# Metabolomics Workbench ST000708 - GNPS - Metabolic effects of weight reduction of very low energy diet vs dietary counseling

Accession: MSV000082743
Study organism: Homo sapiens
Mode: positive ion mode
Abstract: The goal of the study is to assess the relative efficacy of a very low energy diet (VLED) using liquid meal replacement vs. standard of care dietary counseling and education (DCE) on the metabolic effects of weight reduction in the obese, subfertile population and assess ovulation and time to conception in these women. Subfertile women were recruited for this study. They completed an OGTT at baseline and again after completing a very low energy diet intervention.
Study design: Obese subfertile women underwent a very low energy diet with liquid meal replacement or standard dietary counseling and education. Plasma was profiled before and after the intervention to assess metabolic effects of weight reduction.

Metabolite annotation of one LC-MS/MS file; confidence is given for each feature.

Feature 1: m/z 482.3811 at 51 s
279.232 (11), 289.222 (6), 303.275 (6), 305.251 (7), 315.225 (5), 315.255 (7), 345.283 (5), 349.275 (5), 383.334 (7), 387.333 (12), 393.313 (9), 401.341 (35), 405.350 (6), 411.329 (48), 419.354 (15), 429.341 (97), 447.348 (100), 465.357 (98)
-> The ion is best explained as C28H52NO5+.
Fragment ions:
- 465.357 C28H49O5+ (NH3 lost)
- 447.348 C28H47O4+ (H2O + NH3 lost)
- 419.354 C27H47O3+ (CH5NO2 lost)
- 401.341 C27H45O2+ (CH7NO3 lost)
- 393.313 C28H41O+ (H11NO4 lost)
- 349.275 C22H37O3+ (C6H15NO2 lost)
- 279.232 C18H31O2+

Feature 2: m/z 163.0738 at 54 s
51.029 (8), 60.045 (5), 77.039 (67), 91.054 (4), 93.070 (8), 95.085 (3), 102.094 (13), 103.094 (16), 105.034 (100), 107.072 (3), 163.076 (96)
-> Ion formula C10H11O2+; adduct and structure open.
Fragment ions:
- 163.076 C10H11O2+ precursor
- 105.034 C7H5O+ (C3H6O lost)
- 93.070 C7H9+ (C3H2O2 lost)
- 77.039 C6H5+ (C4H6O2 lost)
Possible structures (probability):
- Allyl benzoate, C=CCOC(=O)c1ccccc1 as [M+H]+ 0.32
- Benzoylacetone, CC(=O)CC(=O)c1ccccc1 as [M+H]+ 0.07
- cyclopropyl benzoate, O=C(OC1CC1)c1ccccc1 as [M+H]+ 0.04
- 3-hydroxypropyl benzoate, O=C(OCCCO)c1ccccc1 as [M+H-H2O]+ 0.03
- 2-hydroxypropyl benzoate, CC(O)COC(=O)c1ccccc1 as [M+H-H2O]+ 0.03
- none of these 0.51

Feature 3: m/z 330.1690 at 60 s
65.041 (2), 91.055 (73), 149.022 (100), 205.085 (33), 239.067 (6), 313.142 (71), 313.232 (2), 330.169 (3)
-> Benzyl butyl phthalate, CCCCOC(=O)c1ccccc1C(=O)OCc1ccccc1 or a close isomer (C19H20O4, [M+NH4]+).
Fragment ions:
- 330.169 C19H24NO4+ precursor
- 313.142 C19H21O4+ (NH3 lost)
- 205.085 C12H13O3+ (C7H11NO lost)
- 149.022 C8H5O3+ (C11H19NO lost)
- 91.055 C7H7+
Possible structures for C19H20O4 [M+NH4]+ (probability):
- Benzyl butyl phthalate, CCCCOC(=O)c1ccccc1C(=O)OCc1ccccc1 0.99
- none of these 0.01

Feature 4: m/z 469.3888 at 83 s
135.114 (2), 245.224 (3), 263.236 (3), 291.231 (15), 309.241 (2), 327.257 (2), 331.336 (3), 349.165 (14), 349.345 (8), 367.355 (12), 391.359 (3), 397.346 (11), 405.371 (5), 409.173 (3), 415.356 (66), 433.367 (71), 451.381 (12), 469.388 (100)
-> Ion C28H53O5+, likely [M+H]+ of C28H52O5; structure open.
Fragment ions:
- 469.388 C28H53O5+ precursor
- 451.381 C28H51O4+ (H2O lost)
- 433.367 C28H49O3+ (2 H2O lost)
- 415.356 C28H47O2+ (3 H2O lost)
- 405.371 C27H49O2+ (CH2O2 + H2O lost)
- 397.346 C28H45O+ (H8O4 lost)
- 367.355 C24H47O2+ (C4H6O3 lost)
- 349.345 C24H45O+ (C4H8O4 lost)
- 331.336 C24H43+ (C4H10O5 lost)
- 263.236 C18H31O+

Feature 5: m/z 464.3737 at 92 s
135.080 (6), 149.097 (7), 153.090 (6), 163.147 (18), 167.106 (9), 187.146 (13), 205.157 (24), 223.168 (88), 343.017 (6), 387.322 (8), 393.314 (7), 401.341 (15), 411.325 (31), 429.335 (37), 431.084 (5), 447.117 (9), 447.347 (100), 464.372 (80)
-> Best ion formula, uncertain: C28H50NO4+.
Fragment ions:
- 464.372 C28H50NO4+ precursor
- 447.347 C28H47O4+ (NH3 lost)
- 429.335 C28H45O3+ (H2O + NH3 lost)
- 411.325 C28H43O2+ (2 H2O + NH3 lost)
- 401.341 C27H45O2+ (CH5NO2 lost)
- 393.314 C28H41O+ (H9NO3 lost)
- 387.322 C26H43O2+ (C2H7NO2 lost)
- 223.168 C14H23O2+
- 205.157 C14H21O+
- 167.106 C10H15O2+
- 163.147 C12H19+
- 153.090 C9H13O2+
- 149.097 C10H13O+
- 135.080 C9H11O+

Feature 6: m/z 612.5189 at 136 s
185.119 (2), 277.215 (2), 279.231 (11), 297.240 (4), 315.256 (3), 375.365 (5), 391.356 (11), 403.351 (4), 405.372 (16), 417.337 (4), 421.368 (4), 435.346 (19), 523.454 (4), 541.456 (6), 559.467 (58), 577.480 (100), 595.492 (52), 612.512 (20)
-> Ion C36H70NO6+, likely [M+NH4]+ of C36H66O6; structure open.
Fragment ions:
- 612.512 C36H70NO6+ precursor
- 595.492 C36H67O6+ (NH3 lost)
- 577.480 C36H65O5+ (H2O + NH3 lost)
- 559.467 C36H63O4+ (2 H2O + NH3 lost)
- 541.456 C36H61O3+ (H9NO3 lost)
- 421.368 C27H49O3+ (C9H21NO3 lost)
- 405.372 C27H49O2+
- 391.356 C26H47O2+
- 375.365 C26H47O+
- 297.240 C18H33O3+
- 279.231 C18H31O2+

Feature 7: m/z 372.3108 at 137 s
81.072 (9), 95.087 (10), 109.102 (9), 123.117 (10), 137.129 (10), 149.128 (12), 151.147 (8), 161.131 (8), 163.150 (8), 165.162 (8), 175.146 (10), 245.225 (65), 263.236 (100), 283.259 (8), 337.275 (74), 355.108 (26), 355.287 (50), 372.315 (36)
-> Lipid MG 18:2 (C21H38O4, [M+NH4]+); chains and positions are not fixed.
Fragment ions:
- 337.275 C21H37O3+ (H2O + NH3 lost)
- 263.236 C18H31O+ (C3H11NO3 lost)
- 245.225 C18H29+ (C3H13NO4 lost)
- 175.146 C13H19+ (C8H23NO4 lost)
- 161.131 C12H17+
- 151.147 C11H19+
- 123.117 C9H15+
- 109.102 C8H13+

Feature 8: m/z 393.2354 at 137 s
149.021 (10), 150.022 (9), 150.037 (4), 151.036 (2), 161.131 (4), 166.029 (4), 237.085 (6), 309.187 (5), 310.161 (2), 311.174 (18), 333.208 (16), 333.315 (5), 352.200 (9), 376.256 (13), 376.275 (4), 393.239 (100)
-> Not annotated.

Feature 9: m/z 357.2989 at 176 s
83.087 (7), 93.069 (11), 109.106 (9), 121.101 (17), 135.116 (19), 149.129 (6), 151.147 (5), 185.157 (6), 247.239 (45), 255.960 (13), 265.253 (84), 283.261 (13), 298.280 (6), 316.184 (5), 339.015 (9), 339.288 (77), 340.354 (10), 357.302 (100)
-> Ion C21H41O4+, likely [M+H]+ of C21H40O4; structure open.
Fragment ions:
- 357.302 C21H41O4+ precursor
- 339.288 C21H39O3+ (H2O lost)
- 283.261 C18H35O2+ (C3H6O2 lost)
- 265.253 C18H33O+ (C3H8O3 lost)
- 151.147 C11H19+
- 135.116 C10H15+
- 121.101 C9H13+
- 93.069 C7H9+

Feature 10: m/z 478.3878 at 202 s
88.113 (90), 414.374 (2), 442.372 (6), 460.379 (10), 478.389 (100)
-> Ion formula C29H52NO4+; adduct and structure open.
Fragment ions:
- 478.389 C29H52NO4+ precursor
- 460.379 C29H50NO3+ (H2O lost)
- 88.113 C5H14N+

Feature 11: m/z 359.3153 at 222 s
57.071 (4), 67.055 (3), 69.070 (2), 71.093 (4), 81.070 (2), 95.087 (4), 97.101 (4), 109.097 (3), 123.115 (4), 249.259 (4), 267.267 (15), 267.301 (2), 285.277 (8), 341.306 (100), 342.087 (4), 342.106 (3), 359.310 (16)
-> Ion formula C21H43O4+; adduct and structure open.
Fragment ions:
- 341.306 C21H41O3+ (H2O lost)
- 285.277 C18H37O2+ (C3H6O2 lost)
- 267.267 C18H35O+ (C3H8O3 lost)
- 97.101 C7H13+
- 57.071 C4H9+

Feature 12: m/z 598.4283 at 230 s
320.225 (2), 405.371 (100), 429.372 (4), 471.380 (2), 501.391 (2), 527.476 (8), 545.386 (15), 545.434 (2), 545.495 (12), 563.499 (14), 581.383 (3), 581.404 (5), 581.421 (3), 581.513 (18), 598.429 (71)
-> Ion C33H60NO8+, likely [M+NH4]+ of C33H56O8; structure open.
Fragment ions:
- 598.429 C33H60NO8+ precursor
- 581.404 C33H57O8+ (NH3 lost)
- 545.386 C33H53O6+ (2 H2O + NH3 lost)
- 405.371 C27H49O2+ (C6H11NO6 lost)
Possible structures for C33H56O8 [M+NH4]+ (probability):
- CCCCCCCCCCCCCCCCCCCCCc1cc(O)cc(OC2OC(C(=O)O)C(O)C(O)C2O)c1 (in silico) 0.21
- none of these 0.79
